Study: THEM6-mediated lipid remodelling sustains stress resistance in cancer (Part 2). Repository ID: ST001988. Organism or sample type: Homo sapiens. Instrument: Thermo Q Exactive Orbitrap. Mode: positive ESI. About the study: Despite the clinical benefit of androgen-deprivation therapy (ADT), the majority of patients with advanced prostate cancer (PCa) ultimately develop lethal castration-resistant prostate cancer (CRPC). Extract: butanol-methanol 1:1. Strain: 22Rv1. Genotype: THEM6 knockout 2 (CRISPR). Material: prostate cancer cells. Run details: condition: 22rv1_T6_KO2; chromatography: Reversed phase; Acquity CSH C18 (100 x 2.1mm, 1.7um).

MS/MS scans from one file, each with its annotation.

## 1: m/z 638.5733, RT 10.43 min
m=339.2898;h=100 [C21H39O3+]
m=603.5353;h=57 [C39H71O4+]
m=265.2527;h=8 [C18H33O+]
m=135.1172;h=3
m=81.0700;h=3
m=603.4445;h=3
m=83.0857;h=3
m=95.0854;h=2
Lipid: DG 18:1_18:1 (C39H72O5, [M+NH4]+). Chain lengths come from the fragments; sn-positions and double-bond positions are open.

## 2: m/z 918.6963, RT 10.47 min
m=184.0737;h=100 [C5H15NO4P+]
m=579.6342;h=5
m=472.6566;h=5
m=172.8365;h=4
m=196.2136;h=4
m=231.9000;h=4
m=80.0483;h=4
phosphatidylcholine; PC 46:6; C54H96NO8P; [M+H]+.

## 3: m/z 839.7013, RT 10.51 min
m=184.0736;h=100 [C5H15NO4P+]
Level 3: SM 44:3;O2 | C49H95N2O6P | [M+H]+.

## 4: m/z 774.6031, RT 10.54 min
m=633.5831;h=100 [C41H77O4+]
m=184.0735;h=54 [C5H15NO4P+]
m=59.0496;h=6 [C3H7O+]
m=469.1866;h=5
m=331.1846;h=5
m=75.0271;h=5
m=109.1012;h=5 [C8H13+]
m=89.8972;h=5
m=187.7814;h=5
m=264.7654;h=5
m=84.9804;h=5
m=67.8832;h=4
The ion is C43H85NO8P+. Likely class: Glycerophospholipids. (p = 0.95)

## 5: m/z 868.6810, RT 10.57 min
m=184.0736;h=100 [C5H15NO4P+]
m=207.9987;h=2
m=86.0968;h=2
C50H95NO8P+; most likely C50H94NO8P as [M+H]+. No structure assigned. (p = 0.93)

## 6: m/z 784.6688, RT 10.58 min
m=264.2687;h=100 [C18H34N+]
m=604.6050;h=19 [C40H78NO2+]
m=252.2687;h=11 [C17H34N+]
m=586.5900;h=8
m=282.2796;h=5 [C18H36NO+]
m=766.6521;h=5
m=184.0733;h=3
m=588.6094;h=2
m=342.9425;h=2
m=409.2159;h=2
[M+H]+ of HexCer 18:1;O2/22:0, C46H89NO8 (rule-based lipid annotation). Double-bond positions are not determined.

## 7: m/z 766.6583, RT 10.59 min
m=264.2690;h=100 [C18H34N+]
m=766.6576;h=14 [precursor]
m=586.5878;h=11
m=252.2690;h=9 [C17H34N+]
m=282.2796;h=7 [C18H36NO+]
m=604.5997;h=7
m=588.6071;h=6 [C40H78NO+]
m=102.1280;h=6 [C6H16N+]
C46H88NO7+; most likely C46H89NO8 as [M+H-H2O]+. No structure assigned. (p = 0.97)

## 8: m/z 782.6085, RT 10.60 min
m=391.3209;h=100 [C25H43O3+]
m=392.2929;h=23 [C20H43NO4P+]
m=81.0698;h=7 [C6H9+]
m=307.2982;h=5
m=95.0857;h=5 [C7H11+]
m=546.1144;h=4
m=545.1155;h=4
m=270.0526;h=4 [C11H13NO5P+]
m=363.2910;h=4 [C23H39O3+]
m=278.2483;h=4
m=203.0819;h=4
m=118.0223;h=4
m=152.9186;h=3
The ion is C45H85NO7P+. (p = 0.99)

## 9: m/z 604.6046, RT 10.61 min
m=264.2687;h=100 [C18H34N+]
m=282.2808;h=17 [C18H36NO+]
m=252.2684;h=11 [C17H34N+]
m=604.6135;h=3
m=391.0141;h=2
m=571.6343;h=2
The ion is C40H78NO2+. (p = 1.00)

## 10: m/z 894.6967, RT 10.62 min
m=184.0735;h=100 [C5H15NO4P+]
m=716.5280;h=3
m=269.7209;h=3
m=149.1811;h=3
m=111.1406;h=3
m=546.7020;h=3
m=309.2842;h=3
m=114.1271;h=2
Lipid: PC 44:4 (C52H96NO8P, [M+H]+). Only the total of carbons and double bonds is known.

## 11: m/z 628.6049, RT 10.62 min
m=262.2532;h=100 [C18H32N+]
m=280.2639;h=13 [C18H34NO+]
m=250.2529;h=11 [C17H32N+]
m=264.2687;h=10 [C18H34N+]
m=628.6058;h=8 [precursor]
m=610.5872;h=2
The ion is C42H78NO2+. (p = 1.00)

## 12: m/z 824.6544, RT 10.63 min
m=184.0737;h=100 [C5H15NO4P+]
m=473.2065;h=4
m=545.5082;h=4
m=782.1724;h=4
m=780.4366;h=3
m=543.3973;h=3
m=187.7747;h=3
m=120.1518;h=3
m=89.0529;h=3
Level 3: PC O-40:4 | C48H90NO7P | [M+H]+. Only the total of carbons and double bonds is known.

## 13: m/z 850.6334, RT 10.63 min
m=184.0733;h=100 [C5H15NO4P+]
m=709.6138;h=84 [C47H81O4+]
m=423.3821;h=43 [C27H51O3+]
m=495.4084;h=16 [C33H53NO2+•]
m=543.8959;h=14
m=336.9751;h=12
m=105.9317;h=11
m=83.0854;h=11 [C6H11+]
m=193.8375;h=11
m=87.9747;h=10
m=96.8838;h=9
The ion is C49H89NO8P+. (p = 1.00)

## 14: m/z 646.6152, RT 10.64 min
m=262.2532;h=100 [C18H32N+]
m=264.2693;h=17 [C18H34N+]
m=280.2632;h=15 [C18H34NO+]
m=250.2526;h=11 [C17H32N+]
m=628.5985;h=6
m=610.5933;h=6 [C42H76NO+]
C42H80NO3+; most likely C42H79NO3 as [M+H]+. No structure assigned. (p = 0.98)

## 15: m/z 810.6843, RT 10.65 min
m=264.2688;h=100 [C18H34N+]
m=630.6157;h=15
m=612.6124;h=6
m=252.2683;h=6 [C17H34N+]
m=184.0739;h=5
m=663.7416;h=4
m=457.0608;h=4
m=300.1722;h=4
m=282.2801;h=4
m=390.9858;h=3
m=370.7582;h=3
m=120.9809;h=3
m=297.2452;h=3
[M+H]+ of HexCer 18:1;O2/24:1, C48H91NO8 (rule-based lipid annotation). Double-bond positions are not determined.

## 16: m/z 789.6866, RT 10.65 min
m=184.0735;h=100 [C5H15NO4P+]
m=86.0965;h=4
C45H94N2O6P+; most likely C45H93N2O6P as [M+H]+. No structure assigned. (p = 0.92)

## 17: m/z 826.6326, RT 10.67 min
m=685.6115;h=100 [C45H81O4+]
m=184.0739;h=75 [C5H15NO4P+]
m=335.9200;h=7
m=741.7605;h=6
m=122.9591;h=6
m=624.9172;h=6
m=119.8401;h=5
m=59.0494;h=5 [C3H7O+]
The ion is C47H89NO8P+. (p = 0.98)

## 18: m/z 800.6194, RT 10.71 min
m=659.5986;h=100 [C43H79O4+]
m=184.0739;h=15 [C5H15NO4P+]
m=353.8774;h=3
m=95.0856;h=3
m=213.1837;h=2
m=135.1176;h=2
m=59.0496;h=2
m=81.0698;h=2
m=105.0914;h=2
m=121.1018;h=2
m=97.1013;h=2
The ion is C45H87NO8P+. Likely class: Glycerophospholipids. (p = 1.00)

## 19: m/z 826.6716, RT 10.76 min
m=184.0736;h=100 [C5H15NO4P+]
m=685.6139;h=12 [C45H81O4+]
m=826.6679;h=2 [precursor]
m=262.2547;h=2
Lipid: PC O-40:3 (C48H92NO7P, [M+H]+). Sum composition; the individual chains are not resolved.

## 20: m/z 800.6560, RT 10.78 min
m=184.0736;h=100 [C5H15NO4P+]
m=659.5966;h=17 [C43H79O4+]
[M+H]+ of PC O-38:2, C46H90NO7P (rule-based lipid annotation).

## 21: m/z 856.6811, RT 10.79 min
m=184.0735;h=100 [C5H15NO4P+]
m=544.7421;h=6
m=548.8774;h=5
m=416.6696;h=5
m=148.8437;h=4
The ion is C49H95NO8P+. (p = 0.94)

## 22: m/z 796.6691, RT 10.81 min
m=264.2690;h=100 [C18H34N+]
m=616.5978;h=59
m=634.6099;h=12
m=60.0444;h=12 [C2H6NO+]
m=614.3436;h=11
m=250.2528;h=10 [C17H32N+]
[M+H]+ of HexCer 18:1;O2/23:1, C47H89NO8 (rule-based lipid annotation). Double-bond positions are not determined.

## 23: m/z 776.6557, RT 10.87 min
m=184.0735;h=100 [C5H15NO4P+]
m=776.6518;h=4 [precursor]
m=165.9150;h=2
m=480.7786;h=2
ether phosphatidylcholine; PC O-36:0; C44H90NO7P; [M+H]+. Sum composition; the individual chains are not resolved.

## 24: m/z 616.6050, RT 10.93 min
m=250.2524;h=100 [C17H32N+]
m=264.2687;h=81 [C18H34N+]
m=420.8132;h=22
m=268.2635;h=8 [C17H34NO+]
m=500.7719;h=7
m=616.5995;h=6 [precursor]
m=345.1152;h=5
m=101.0265;h=4
m=151.8804;h=4
m=56.9748;h=4
Cer 41:2;O2, C41H79NO3, [M+H-H2O]+; ceramide by its class-specific fragments. Sum composition; the individual chains are not resolved.

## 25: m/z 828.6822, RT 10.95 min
m=184.0736;h=100 [C5H15NO4P+]
m=828.6749;h=3
m=185.0773;h=3
Level 3: PC O-40:2 | C48H94NO7P | [M+H]+. Only the total of carbons and double bonds is known.

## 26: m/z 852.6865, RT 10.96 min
m=184.0734;h=100 [C5H15NO4P+]
m=827.4202;h=3
m=472.1494;h=3
m=302.2266;h=3
m=277.0135;h=2
m=183.9087;h=2
m=78.9224;h=2
m=168.9712;h=2
m=247.9419;h=2
[M+H]+ of PC O-42:4, C50H94NO7P (rule-based lipid annotation).

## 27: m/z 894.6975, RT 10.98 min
m=184.0736;h=100 [C5H15NO4P+]
m=659.7938;h=2
m=360.7798;h=2
m=367.6714;h=2
m=543.1053;h=2
m=86.0968;h=2
m=404.8047;h=2
Lipid: PC 44:4 (C52H96NO8P, [M+H]+).

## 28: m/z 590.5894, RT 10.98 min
m=250.2532;h=100 [C17H32N+]
m=264.2689;h=45 [C18H34N+]
m=236.2374;h=19 [C16H30N+]
m=590.5943;h=10 [precursor]
m=268.2638;h=8 [C17H34NO+]
m=238.2535;h=8 [C16H32N+]
m=187.8381;h=5
m=516.7526;h=5
m=164.8853;h=5
m=109.0492;h=4
m=70.9573;h=4
Cer 39:1;O2, C39H77NO3, [M+H-H2O]+; ceramide by its class-specific fragments. Only the total of carbons and double bonds is known.

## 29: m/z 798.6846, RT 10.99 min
m=264.2686;h=100 [C18H34N+]
m=618.6163;h=18
m=282.2798;h=7 [C18H36NO+]
m=600.6072;h=7 [C41H78NO+]
m=780.6721;h=6 [C47H90NO7+]
m=250.2532;h=5 [C17H32N+]
m=252.2694;h=3
m=346.4087;h=3
m=494.9117;h=3
m=499.5085;h=3
m=59.0653;h=3
m=294.6776;h=3
hexosylceramide; HexCer 18:1;O2/23:0; C47H91NO8; [M+H]+. Double-bond positions are not determined.

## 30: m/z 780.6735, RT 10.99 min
m=264.2689;h=100 [C18H34N+]
m=250.2526;h=7 [C17H32N+]
m=737.5403;h=7
m=164.0083;h=6
m=600.6080;h=6 [C41H78NO+]
m=780.6836;h=6
m=282.2781;h=5
m=116.1433;h=5 [C7H18N+]
m=373.0858;h=5
m=70.9988;h=4
C47H90NO7+; most likely C47H91NO8 as [M+H-H2O]+. No structure assigned. (p = 0.96)

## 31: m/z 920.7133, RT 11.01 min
m=184.0737;h=100 [C5H15NO4P+]
m=603.0660;h=3
m=604.5271;h=3
m=410.7305;h=3
m=535.1769;h=3
m=410.7922;h=3
m=267.7117;h=3
m=151.9688;h=3
m=110.0101;h=2
m=259.9861;h=2
m=165.0824;h=2
Level 3: PC 46:5 | C54H98NO8P | [M+H]+.

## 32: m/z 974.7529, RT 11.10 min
m=264.2683;h=100 [C18H34N+]
m=632.6310;h=42
m=282.2799;h=13 [C18H36NO+]
m=742.3980;h=11
m=766.3588;h=9
m=338.2183;h=9 [C15H32NO7+]
m=543.4255;h=9 [C31H59O7+]
m=394.0488;h=9
m=776.7844;h=9
m=89.9260;h=8
m=544.9758;h=8
m=210.0493;h=8
m=251.1074;h=7 [C17H15O2+]
C54H104NO13+; most likely C54H103NO13 as [M+H]+. No structure assigned. (p = 0.94)

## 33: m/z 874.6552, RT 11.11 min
m=689.6453;h=100 [C45H85O4+]
m=424.0363;h=6
m=95.0855;h=6 [C7H11+]
m=509.6654;h=6
m=372.1639;h=5
m=100.0909;h=5
m=377.6779;h=5
m=184.0733;h=5
m=200.1599;h=5
m=60.9015;h=4
m=258.8495;h=4
m=195.9243;h=4
[M+H]+ of PS 42:1, C48H92NO10P (rule-based lipid annotation). Sum composition; the individual chains are not resolved.
